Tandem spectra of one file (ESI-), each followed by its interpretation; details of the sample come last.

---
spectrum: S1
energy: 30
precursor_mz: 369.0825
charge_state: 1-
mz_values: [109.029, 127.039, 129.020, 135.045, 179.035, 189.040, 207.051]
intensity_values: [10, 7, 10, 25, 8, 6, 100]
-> Likely formula C16H18O10 ([M-H]-, ion C16H17O10-). Elutes at 1.9 min.
Fragment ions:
- 109.029 = C6H5O2-
- 127.039 = C6H7O3-
- 129.020 = C5H5O4-
- 135.045 = C8H7O2-
- 179.035 = C9H7O4-
- 189.040 = C7H9O6-
- 207.051 = C7H11O7-
Structure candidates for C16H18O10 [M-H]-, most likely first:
- 0.13 O=C(C=Cc1ccc(O)c(O)c1)OC1CC(O)(C(=O)O)C(O)C(O)C1O
- 0.06 O=C(C=Cc1ccc(O)c(O)c1)OC1C(O)C(O)CC(O)(C(=O)O)C1O (in silico)
- 0.81 none of these

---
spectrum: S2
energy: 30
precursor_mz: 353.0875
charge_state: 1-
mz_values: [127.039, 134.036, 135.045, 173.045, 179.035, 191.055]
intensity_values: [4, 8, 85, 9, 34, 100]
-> Neutral formula C16H18O9 ([M-H]-); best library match Chlorogenic Acid, SMILES O=C(C=Cc1ccc(O)c(O)c1)OC1CC(O)(C(=O)O)CC(O)C1O. Belongs to Organic oxygen compounds / Organooxygen compounds. Elutes at 2.0 min.
Fragment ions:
- 127.039 = C6H7O3-
- 135.045 = C8H7O2- from *C=Cc1ccc(O)c(O)c1
- 173.045 = C7H9O5- from *C1CC(O)(C(=O)O)CC(O)C1O
- 179.035 = C9H7O4- caffeate
- 191.055 = C7H11O6- quinate

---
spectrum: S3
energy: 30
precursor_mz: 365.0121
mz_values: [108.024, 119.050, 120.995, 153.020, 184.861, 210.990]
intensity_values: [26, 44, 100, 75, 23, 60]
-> No confident match or formula. Elutes at 2.2 min.

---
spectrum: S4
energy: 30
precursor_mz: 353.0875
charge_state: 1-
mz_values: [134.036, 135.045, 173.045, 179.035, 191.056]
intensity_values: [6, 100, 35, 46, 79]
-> Ion formula C16H17O9-; adduct and structure open. Class: Cinnamic acids and derivatives. Elutes at 2.2 min.
Fragment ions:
- 135.045 = C8H7O2-
- 173.045 = C7H9O5-
- 179.035 = C9H7O4-
- 191.056 = C7H11O6-

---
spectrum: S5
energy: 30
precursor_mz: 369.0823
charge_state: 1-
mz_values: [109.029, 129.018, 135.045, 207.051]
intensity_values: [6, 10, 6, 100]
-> Likely formula C16H18O10 ([M-H]-, ion C16H17O10-). Elutes at 2.3 min.
Fragment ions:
- 109.029 = C6H5O2-
- 135.045 = C8H7O2-
- 207.051 = C7H11O7-
Structure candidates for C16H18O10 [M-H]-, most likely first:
- 0.13 O=C(C=Cc1ccc(O)c(O)c1)OC1CC(O)(C(=O)O)C(O)C(O)C1O
- 0.06 O=C(C=Cc1ccc(O)c(O)c1)OC1C(O)C(O)CC(O)(C(=O)O)C1O (in silico)
- 0.81 none of these

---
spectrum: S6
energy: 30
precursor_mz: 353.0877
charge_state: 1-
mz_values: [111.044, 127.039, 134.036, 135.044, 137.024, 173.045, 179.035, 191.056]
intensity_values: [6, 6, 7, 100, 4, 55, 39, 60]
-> Ion formula C16H17O9-; adduct and structure open. Class: Organooxygen compounds. Elutes at 2.4 min.
Fragment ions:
- 111.044 = C6H7O2-
- 127.039 = C6H7O3-
- 135.044 = C8H7O2-
- 137.024 = C7H5O3-
- 173.045 = C7H9O5-
- 179.035 = C9H7O4-
- 191.056 = C7H11O6-

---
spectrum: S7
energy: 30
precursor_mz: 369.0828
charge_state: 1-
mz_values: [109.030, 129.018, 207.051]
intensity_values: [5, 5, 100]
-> Likely formula C16H18O10 ([M-H]-, ion C16H17O10-). Elutes at 2.4 min.
Fragment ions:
- 109.030 = C6H5O2-
- 207.051 = C7H11O7-
Structure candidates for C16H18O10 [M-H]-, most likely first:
- 0.13 O=C(C=Cc1ccc(O)c(O)c1)OC1CC(O)(C(=O)O)C(O)C(O)C1O
- 0.06 O=C(C=Cc1ccc(O)c(O)c1)OC1C(O)C(O)CC(O)(C(=O)O)C1O (in silico)
- 0.81 none of these

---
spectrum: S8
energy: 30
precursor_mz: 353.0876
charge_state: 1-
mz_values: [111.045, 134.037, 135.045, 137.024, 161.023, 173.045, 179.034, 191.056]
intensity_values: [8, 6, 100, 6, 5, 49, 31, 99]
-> Ion formula C16H17O9-; adduct and structure open. Class: Cinnamic acids and derivatives. Elutes at 2.5 min.
Fragment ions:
- 111.045 = C6H7O2-
- 135.045 = C8H7O2-
- 137.024 = C7H5O3-
- 161.023 = C9H5O3-
- 173.045 = C7H9O5-
- 179.034 = C9H7O4-
- 191.056 = C7H11O6-

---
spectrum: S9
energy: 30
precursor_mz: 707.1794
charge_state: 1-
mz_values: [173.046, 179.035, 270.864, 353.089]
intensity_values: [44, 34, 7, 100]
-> Ion formula C32H35O18-; adduct and structure open. Elutes at 2.6 min.
Fragment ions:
- 173.046 = C7H9O5-
- 179.035 = C9H7O4-
- 353.089 = C16H17O9-

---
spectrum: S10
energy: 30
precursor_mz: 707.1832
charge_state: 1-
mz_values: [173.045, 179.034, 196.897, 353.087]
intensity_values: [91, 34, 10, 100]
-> Ion formula C32H35O18-; adduct and structure open. Elutes at 2.6 min.
Fragment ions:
- 173.045 = C7H9O5-
- 179.034 = C9H7O4-
- 353.087 = C16H17O9-

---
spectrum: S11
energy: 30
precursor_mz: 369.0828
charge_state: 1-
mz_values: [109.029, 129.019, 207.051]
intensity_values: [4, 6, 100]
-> Likely formula C16H18O10 ([M-H]-, ion C16H17O10-). Elutes at 2.6 min.
Fragment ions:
- 109.029 = C6H5O2-
- 129.019 = C5H5O4-
- 207.051 = C7H11O7-
Structure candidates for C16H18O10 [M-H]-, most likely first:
- 0.13 O=C(C=Cc1ccc(O)c(O)c1)OC1CC(O)(C(=O)O)C(O)C(O)C1O
- 0.06 O=C(C=Cc1ccc(O)c(O)c1)OC1C(O)C(O)CC(O)(C(=O)O)C1O (in silico)
- 0.81 none of these

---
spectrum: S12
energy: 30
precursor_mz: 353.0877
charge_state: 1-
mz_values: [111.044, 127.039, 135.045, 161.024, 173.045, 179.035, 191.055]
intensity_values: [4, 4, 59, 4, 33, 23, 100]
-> C16H18O9, seen as [M-H]-. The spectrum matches Chlorogenic Acid, O=C(C=Cc1ccc(O)c(O)c1)OC1CC(O)(C(=O)O)CC(O)C1O (MSI level 2). Could also be Cryptochlorogenic acid (O=C(C=Cc1ccc(O)c(O)c1)OC1C(O)CC(O)(C(=O)O)CC1O). (Organooxygen compounds). Elutes at 2.7 min.
Fragment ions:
- 111.044 = C6H7O2-
- 127.039 = C6H7O3-
- 135.045 = C8H7O2-
- 161.024 = C9H5O3-
- 173.045 = C7H9O5-
- 179.035 = C9H7O4-
- 191.055 = C7H11O6-

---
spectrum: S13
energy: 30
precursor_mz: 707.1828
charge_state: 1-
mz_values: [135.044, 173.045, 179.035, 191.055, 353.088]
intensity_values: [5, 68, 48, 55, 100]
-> Ion formula C32H35O18-; adduct and structure open. Elutes at 2.7 min.
Fragment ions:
- 135.044 = C8H7O2-
- 173.045 = C7H9O5-
- 179.035 = C9H7O4-
- 191.055 = C7H11O6-
- 353.088 = C16H17O9-

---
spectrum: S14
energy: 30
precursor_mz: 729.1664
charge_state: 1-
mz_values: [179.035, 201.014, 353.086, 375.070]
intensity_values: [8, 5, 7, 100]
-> Ion formula C32H34NaO18-; adduct and structure open. This ion alone may not settle the call. Elutes at 2.8 min.
Fragment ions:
- 179.035 = C9H7O4-

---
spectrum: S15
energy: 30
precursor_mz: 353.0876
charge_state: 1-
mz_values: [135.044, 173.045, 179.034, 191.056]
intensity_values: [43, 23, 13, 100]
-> C16H18O9, seen as [M-H]-. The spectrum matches Chlorogenic Acid, O=C(C=Cc1ccc(O)c(O)c1)OC1CC(O)(C(=O)O)CC(O)C1O (MSI level 2). The isomer Cryptochlorogenic acid (O=C(C=Cc1ccc(O)c(O)c1)OC1C(O)CC(O)(C(=O)O)CC1O) fits about as well. Class: Organooxygen compounds. Elutes at 2.9 min.
Fragment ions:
- 135.044 = C8H7O2-
- 173.045 = C7H9O5-
- 179.034 = C9H7O4-
- 191.056 = C7H11O6-

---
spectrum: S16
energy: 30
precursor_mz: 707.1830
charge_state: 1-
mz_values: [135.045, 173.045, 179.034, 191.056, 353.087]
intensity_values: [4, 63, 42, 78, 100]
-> Ion formula C32H35O18-; adduct and structure open. Elutes at 2.9 min.
Fragment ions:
- 135.045 = C8H7O2-
- 173.045 = C7H9O5-
- 179.034 = C9H7O4-
- 191.056 = C7H11O6-
- 353.087 = C16H17O9-

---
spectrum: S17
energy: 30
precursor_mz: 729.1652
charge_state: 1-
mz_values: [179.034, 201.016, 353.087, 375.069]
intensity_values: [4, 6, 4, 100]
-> Ion formula C32H34NaO18-; adduct and structure open. This ion alone may not settle the call. Elutes at 2.9 min.
Fragment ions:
- 179.034 = C9H7O4-
- 201.016 = C9H6NaO4-
- 353.087 = C16H17O9-

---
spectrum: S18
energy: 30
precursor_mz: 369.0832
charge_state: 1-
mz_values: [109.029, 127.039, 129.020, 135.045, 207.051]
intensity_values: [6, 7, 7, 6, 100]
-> Likely formula C16H18O10 ([M-H]-, ion C16H17O10-). Elutes at 3.0 min.
Fragment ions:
- 109.029 = C6H5O2-
- 127.039 = C6H7O3-
- 129.020 = C5H5O4-
- 135.045 = C8H7O2-
- 207.051 = C7H11O7-
Structure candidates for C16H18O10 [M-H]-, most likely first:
- 0.13 O=C(C=Cc1ccc(O)c(O)c1)OC1CC(O)(C(=O)O)C(O)C(O)C1O
- 0.06 O=C(C=Cc1ccc(O)c(O)c1)OC1C(O)C(O)CC(O)(C(=O)O)C1O (in silico)
- 0.81 none of these

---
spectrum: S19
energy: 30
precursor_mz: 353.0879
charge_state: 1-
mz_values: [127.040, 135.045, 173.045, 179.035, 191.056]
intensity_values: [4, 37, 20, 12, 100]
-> [M-H]-, C16H18O9, O=C(C=Cc1ccc(O)c(O)c1)OC1CC(O)(C(=O)O)CC(O)C1O, Chlorogenic Acid [level 2] The spectrum does not separate it from Cryptochlorogenic acid (O=C(C=Cc1ccc(O)c(O)c1)OC1C(O)CC(O)(C(=O)O)CC1O). Belongs to Organic oxygen compounds > Organooxygen compounds. Elutes at 3.1 min.
Fragment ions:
- 127.040 = C6H7O3-
- 135.045 = C8H7O2-
- 173.045 = C7H9O5-
- 191.056 = C7H11O6-

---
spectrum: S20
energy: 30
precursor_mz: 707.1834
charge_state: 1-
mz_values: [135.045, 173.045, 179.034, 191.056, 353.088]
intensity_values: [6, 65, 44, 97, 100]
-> Ion formula C32H35O18-; adduct and structure open. Elutes at 3.1 min.
Fragment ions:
- 135.045 = C8H7O2-
- 173.045 = C7H9O5-
- 179.034 = C9H7O4-
- 191.056 = C7H11O6-
- 353.088 = C16H17O9-

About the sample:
Sample origin: Ipomoea batatas
Mass spectrometer: Shimadzu LCMS-9030
Preparation in this study: Leaves ground in liquid nitrogen, extracted with 80% ice-cold methanol, sonicated, centrifuged, filtered (0.22 µm). Reversed-phase C18 UHPLC, Shimadzu LCMS-9030 qTOF, negative mode.
Study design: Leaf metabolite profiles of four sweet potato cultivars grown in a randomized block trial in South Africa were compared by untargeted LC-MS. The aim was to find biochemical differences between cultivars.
Method: reversed-phase C18, negative mode, Shimadzu LCMS-9030 qTOF
Strain: Atacama
Extract: 80% methanol
Material: leaves
Data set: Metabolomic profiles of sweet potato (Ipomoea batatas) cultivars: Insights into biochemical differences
